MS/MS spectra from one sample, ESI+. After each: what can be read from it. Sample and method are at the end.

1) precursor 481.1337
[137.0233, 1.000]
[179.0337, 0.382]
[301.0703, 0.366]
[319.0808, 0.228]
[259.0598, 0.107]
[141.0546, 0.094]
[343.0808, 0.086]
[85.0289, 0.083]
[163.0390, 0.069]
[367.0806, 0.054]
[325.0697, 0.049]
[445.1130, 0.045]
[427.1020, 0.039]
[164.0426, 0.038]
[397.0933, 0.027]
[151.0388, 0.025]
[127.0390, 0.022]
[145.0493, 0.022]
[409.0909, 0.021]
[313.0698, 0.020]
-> Ion C22H25O12+, likely [M+H]+ of C22H24O12; structure open. Class: Flavonoids. Estimated probability 0.98. Eluted at 259 s.
Annotated peaks: 445.1130: C22H21O10+ (2 H2O lost) | 367.0806: C20H15O7+ | 343.0808: C18H15O7+ | 319.0808: C16H15O7+ | 301.0703: C16H13O6+ | 259.0598: C14H11O5+ | 179.0337: C9H7O4+ | 163.0390: C9H7O3+ | 141.0546: C7H9O3+ | 137.0233: C7H5O3+ | 85.0289: C4H5O2+

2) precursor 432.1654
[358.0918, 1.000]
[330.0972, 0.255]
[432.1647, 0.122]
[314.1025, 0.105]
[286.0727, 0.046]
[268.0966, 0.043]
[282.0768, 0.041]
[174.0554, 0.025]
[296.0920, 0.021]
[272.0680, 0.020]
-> Best ion formula, uncertain: C22H26NO8+. Estimated probability 0.61. Eluted at 298 s.
Annotated peaks: 432.1647: precursor | 358.0918: C18H16NO7+ (C4H10O lost) | 330.0972: C17H16NO6+ | 314.1025: C17H16NO5+ | 286.0727: C15H12NO5+ | 282.0768: C16H12NO4+ | 268.0966: C16H14NO3+

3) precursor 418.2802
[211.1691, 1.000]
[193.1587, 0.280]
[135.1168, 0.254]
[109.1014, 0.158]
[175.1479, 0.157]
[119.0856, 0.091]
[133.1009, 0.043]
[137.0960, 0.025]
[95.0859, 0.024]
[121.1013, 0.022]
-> The ion is C21H40NO7+. Estimated probability 0.94. Eluted at 289 s.
Annotated peaks: 211.1691: C13H23O2+ | 193.1587: C13H21O+ | 175.1479: C13H19+ | 135.1168: C10H15+ | 133.1009: C10H13+ | 119.0856: C9H11+ | 109.1014: C8H13+

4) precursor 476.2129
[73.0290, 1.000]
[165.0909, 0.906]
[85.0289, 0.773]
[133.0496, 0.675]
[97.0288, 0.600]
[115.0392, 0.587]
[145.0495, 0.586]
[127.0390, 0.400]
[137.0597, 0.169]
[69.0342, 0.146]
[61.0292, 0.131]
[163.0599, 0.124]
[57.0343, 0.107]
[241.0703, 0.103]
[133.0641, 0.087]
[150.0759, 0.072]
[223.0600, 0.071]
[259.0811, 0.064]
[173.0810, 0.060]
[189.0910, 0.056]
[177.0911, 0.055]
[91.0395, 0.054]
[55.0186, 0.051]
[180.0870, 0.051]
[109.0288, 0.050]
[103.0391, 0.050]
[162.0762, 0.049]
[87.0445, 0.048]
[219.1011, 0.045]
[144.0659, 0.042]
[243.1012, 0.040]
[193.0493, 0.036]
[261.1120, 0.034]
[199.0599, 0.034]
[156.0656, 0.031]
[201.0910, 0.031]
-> Level 3: related to the [M+NH4]+ ion of Glucopyranoside, 2-phenylethyl 2-O-beta-D-xylopyranosyl-, OCC1OC(OCCc2ccccc2)C(OC2OCC(O)C(O)C2O)C(O)C1O, with +C2H2O (+42.0106 Da). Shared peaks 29, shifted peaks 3. That gives C21H30O11 ([M+NH4]+). The formula is firmer than the structure. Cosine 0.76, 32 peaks. Eluted at 289 s.
Annotated peaks: 261.1120: C15H17O4+ | 259.0811: C11H15O7+ | 243.1012: C15H15O3+ | 241.0703: C11H13O6+ | 223.0600: C11H11O5+ | 219.1011: C13H15O3+ | 201.0910: C13H13O2+ | 193.0493: C10H9O4+ | 189.0910: C12H13O2+ | 180.0870: C6H14NO5+ | 163.0599: C6H11O5+ | 150.0759: C5H12NO4+ | 145.0495: C6H9O4+ | 133.0496: C5H9O4+ | 127.0390: C6H7O3+ | 115.0392: C5H7O3+ | 109.0288: C6H5O2+ | 103.0391: C4H7O3+ | 97.0288: C5H5O2+ | 91.0395: C3H7O3+ | 87.0445: C4H7O2+ | 85.0289: C4H5O2+ | 73.0290: C3H5O2+ | 69.0342: C4H5O+ | 61.0292: C2H5O2+ | 57.0343: C3H5O+ | 55.0186: C3H3O+

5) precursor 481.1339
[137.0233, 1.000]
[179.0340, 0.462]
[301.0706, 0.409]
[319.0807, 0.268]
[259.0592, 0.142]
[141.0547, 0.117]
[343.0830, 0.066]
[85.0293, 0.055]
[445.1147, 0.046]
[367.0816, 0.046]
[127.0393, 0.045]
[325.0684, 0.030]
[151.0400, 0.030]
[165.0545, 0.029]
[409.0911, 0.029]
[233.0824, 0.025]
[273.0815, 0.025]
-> Ion C22H25O12+, likely [M+H]+ of C22H24O12; structure open. Class: Flavonoids. Estimated probability 0.99. Eluted at 222 s.
Annotated peaks: 445.1147: C22H21O10+ (2 H2O lost) | 367.0816: C20H15O7+ | 343.0830: C18H15O7+ | 319.0807: C16H15O7+ | 301.0706: C16H13O6+ | 259.0592: C14H11O5+ | 179.0340: C9H7O4+ | 141.0547: C7H9O3+ | 137.0233: C7H5O3+ | 127.0393: C6H7O3+ | 85.0293: C4H5O2+

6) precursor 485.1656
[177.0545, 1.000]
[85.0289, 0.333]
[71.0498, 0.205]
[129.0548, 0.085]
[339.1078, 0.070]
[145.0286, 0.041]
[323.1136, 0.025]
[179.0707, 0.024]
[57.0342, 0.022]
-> The ion is C22H29O12+. Estimated probability 0.99. Eluted at 285 s.
Annotated peaks: 339.1078: C16H19O8+ | 177.0545: C10H9O3+ | 145.0286: C9H5O2+ | 129.0548: C6H9O3+ | 85.0289: C4H5O2+ | 71.0498: C4H7O+

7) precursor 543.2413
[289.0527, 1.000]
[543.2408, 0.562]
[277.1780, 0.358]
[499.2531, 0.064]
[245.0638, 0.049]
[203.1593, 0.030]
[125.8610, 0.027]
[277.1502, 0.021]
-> Ion C24H40NaO12+, likely [M+Na]+ of C24H40O12; structure open. Estimated probability 0.94. Eluted at 279 s.
Annotated peaks: 543.2408: precursor | 499.2531: C23H40NaO10+ (CO2 lost) | 289.0527: C9H14NaO9+ | 277.1780: C15H26NaO3+ | 245.0638: C8H14NaO7+

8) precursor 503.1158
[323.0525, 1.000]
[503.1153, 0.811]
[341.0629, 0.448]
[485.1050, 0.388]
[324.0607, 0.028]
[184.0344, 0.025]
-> Ion C22H24NaO12+, likely [M+Na]+ of C22H24O12; structure open. Estimated probability 0.95. Eluted at 220 s.
Annotated peaks: 503.1153: precursor | 485.1050: C22H22NaO11+ (H2O lost) | 341.0629: C16H14NaO7+ | 323.0525: C16H12NaO6+

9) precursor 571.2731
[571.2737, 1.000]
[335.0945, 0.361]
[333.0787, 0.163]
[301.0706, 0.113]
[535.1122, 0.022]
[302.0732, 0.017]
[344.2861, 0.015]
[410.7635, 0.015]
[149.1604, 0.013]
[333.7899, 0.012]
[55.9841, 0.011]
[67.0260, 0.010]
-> The ion is C26H44NaO12+. Estimated probability 0.99. Eluted at 290 s.
Annotated peaks: 571.2737: precursor | 335.0945: C11H20NaO10+ | 333.0787: C11H18NaO10+ | 301.0706: C16H13O6+

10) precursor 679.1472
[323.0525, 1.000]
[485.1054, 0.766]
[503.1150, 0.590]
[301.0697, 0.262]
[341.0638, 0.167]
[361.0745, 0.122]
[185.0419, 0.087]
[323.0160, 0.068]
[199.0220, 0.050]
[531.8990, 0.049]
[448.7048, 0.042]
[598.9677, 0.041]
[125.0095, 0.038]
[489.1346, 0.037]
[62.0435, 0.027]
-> Ion C28H32NaO18+, likely [M+Na]+ of C28H32O18; structure open. Estimated probability 0.97. Eluted at 226 s.
Annotated peaks: 503.1150: C22H24NaO12+ | 485.1054: C22H22NaO11+ | 361.0745: C12H18NaO11+ | 341.0638: C16H14NaO7+ | 323.0525: C16H12NaO6+ | 323.0160: C15H8NaO7+ | 199.0220: C6H8NaO6+ | 185.0419: C6H10NaO5+

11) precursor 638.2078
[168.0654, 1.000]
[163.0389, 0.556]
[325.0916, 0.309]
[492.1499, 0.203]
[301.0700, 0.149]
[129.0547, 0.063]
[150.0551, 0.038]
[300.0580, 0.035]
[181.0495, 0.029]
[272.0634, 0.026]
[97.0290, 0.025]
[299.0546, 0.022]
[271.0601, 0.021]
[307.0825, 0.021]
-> The ion is C29H36NO15+. Estimated probability 0.99. Eluted at 227 s.
Annotated peaks: 492.1499: C23H26NO11+ | 325.0916: C15H17O8+ | 301.0700: C16H13O6+ | 168.0654: C8H10NO3+ | 163.0389: C9H7O3+ | 129.0547: C6H9O3+

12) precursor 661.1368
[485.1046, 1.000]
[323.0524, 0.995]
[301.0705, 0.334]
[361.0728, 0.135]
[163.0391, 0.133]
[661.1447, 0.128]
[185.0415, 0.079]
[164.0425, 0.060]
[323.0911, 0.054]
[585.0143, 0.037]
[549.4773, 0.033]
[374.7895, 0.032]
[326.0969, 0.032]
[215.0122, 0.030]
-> Ion C28H30NaO17+, likely [M+Na]+ of C28H30O17; structure open. Estimated probability 0.99. Eluted at 226 s.
Annotated peaks: 661.1447: precursor | 485.1046: C22H22NaO11+ | 323.0911: C19H15O5+ | 323.0524: C16H12NaO6+ | 301.0705: C16H13O6+ | 185.0415: C6H10NaO5+ | 163.0391: C9H7O3+

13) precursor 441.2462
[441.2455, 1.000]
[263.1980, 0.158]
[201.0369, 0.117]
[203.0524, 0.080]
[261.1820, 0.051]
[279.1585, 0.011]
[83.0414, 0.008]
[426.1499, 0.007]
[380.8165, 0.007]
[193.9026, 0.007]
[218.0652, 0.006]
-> Ion C21H38NaO8+, likely [M+Na]+ of C21H38O8; structure open. Estimated probability 0.99. Eluted at 293 s.
Annotated peaks: 441.2455: precursor | 263.1980: C15H28NaO2+ | 261.1820: C15H26NaO2+ | 203.0524: C6H12NaO6+ | 201.0369: C6H10NaO6+

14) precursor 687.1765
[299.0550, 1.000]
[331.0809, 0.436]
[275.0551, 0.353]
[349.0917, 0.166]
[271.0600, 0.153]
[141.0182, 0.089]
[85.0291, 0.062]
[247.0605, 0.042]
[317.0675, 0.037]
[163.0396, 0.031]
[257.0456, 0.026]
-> Formula C29H34O19 ([M+H]+), rings plus double bonds: 13. No structure assigned. Eluted at 241 s.
Annotated peaks: 349.0917: C17H17O8+ | 331.0809: C17H15O7+ | 299.0550: C16H11O6+ | 275.0551: C14H11O6+ | 271.0600: C15H11O5+ | 247.0605: C13H11O5+ | 141.0182: C6H5O4+ | 85.0291: C4H5O2+

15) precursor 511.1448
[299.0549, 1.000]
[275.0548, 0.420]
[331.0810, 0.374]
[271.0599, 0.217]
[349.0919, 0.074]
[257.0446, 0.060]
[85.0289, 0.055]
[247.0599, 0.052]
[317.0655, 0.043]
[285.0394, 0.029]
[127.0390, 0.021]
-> The ion is C23H27O13+. Estimated probability 0.97. Eluted at 241 s.
Annotated peaks: 349.0919: C17H17O8+ | 331.0810: C17H15O7+ | 317.0655: C16H13O7+ | 299.0549: C16H11O6+ | 275.0548: C14H11O6+ | 271.0599: C15H11O5+ | 257.0446: C14H9O5+ | 247.0599: C13H11O5+ | 85.0289: C4H5O2+

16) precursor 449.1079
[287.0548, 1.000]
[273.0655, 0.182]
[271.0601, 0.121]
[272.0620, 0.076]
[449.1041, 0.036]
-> The ion is C21H21O11+. Class: Flavonoids. Estimated probability 1.00. Eluted at 295 s.
Annotated peaks: 449.1041: precursor | 287.0548: C15H11O6+ | 271.0601: C15H11O5+

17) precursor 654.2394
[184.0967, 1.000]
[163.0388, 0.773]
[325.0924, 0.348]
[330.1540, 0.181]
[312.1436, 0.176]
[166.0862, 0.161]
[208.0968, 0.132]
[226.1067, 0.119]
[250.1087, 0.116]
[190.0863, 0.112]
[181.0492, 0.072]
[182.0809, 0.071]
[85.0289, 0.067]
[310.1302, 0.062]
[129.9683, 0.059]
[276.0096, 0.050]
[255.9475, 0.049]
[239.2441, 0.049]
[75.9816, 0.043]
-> The ion is C30H40NO15+. Class: Cinnamic acids and derivatives. Estimated probability 0.99. Eluted at 234 s.
Annotated peaks: 330.1540: C15H24NO7+ | 325.0924: C15H17O8+ | 312.1436: C15H22NO6+ | 310.1302: C15H20NO6+ | 250.1087: C13H16NO4+ | 226.1067: C11H16NO4+ | 208.0968: C11H14NO3+ | 190.0863: C11H12NO2+ | 184.0967: C9H14NO3+ | 182.0809: C9H12NO3+ | 181.0492: C9H9O4+ | 166.0862: C9H12NO2+ | 163.0388: C9H7O3+ | 85.0289: C4H5O2+

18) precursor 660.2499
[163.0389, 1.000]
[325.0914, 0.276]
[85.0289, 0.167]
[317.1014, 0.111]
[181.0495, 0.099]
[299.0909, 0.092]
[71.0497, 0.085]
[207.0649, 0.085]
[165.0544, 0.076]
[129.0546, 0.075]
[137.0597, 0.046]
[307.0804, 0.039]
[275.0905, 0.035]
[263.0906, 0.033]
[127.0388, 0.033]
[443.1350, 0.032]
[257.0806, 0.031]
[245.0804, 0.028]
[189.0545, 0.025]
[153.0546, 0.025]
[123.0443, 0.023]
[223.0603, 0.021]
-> Ion C29H42NO16+, likely [M+NH4]+ of C29H38O16; structure open. Estimated probability 0.98. Eluted at 236 s.
Annotated peaks: 325.0914: C15H17O8+ | 317.1014: C17H17O6+ | 299.0909: C17H15O5+ | 207.0649: C11H11O4+ | 181.0495: C9H9O4+ | 165.0544: C9H9O3+ | 163.0389: C9H7O3+ | 137.0597: C8H9O2+ | 129.0546: C6H9O3+ | 85.0289: C4H5O2+ | 71.0497: C4H7O+

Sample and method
Sample origin: Hemigraphis
Acquired on: Orbitrap Fusion
Material: leaf
Setting: botanical garden, adult live plants
Dataset: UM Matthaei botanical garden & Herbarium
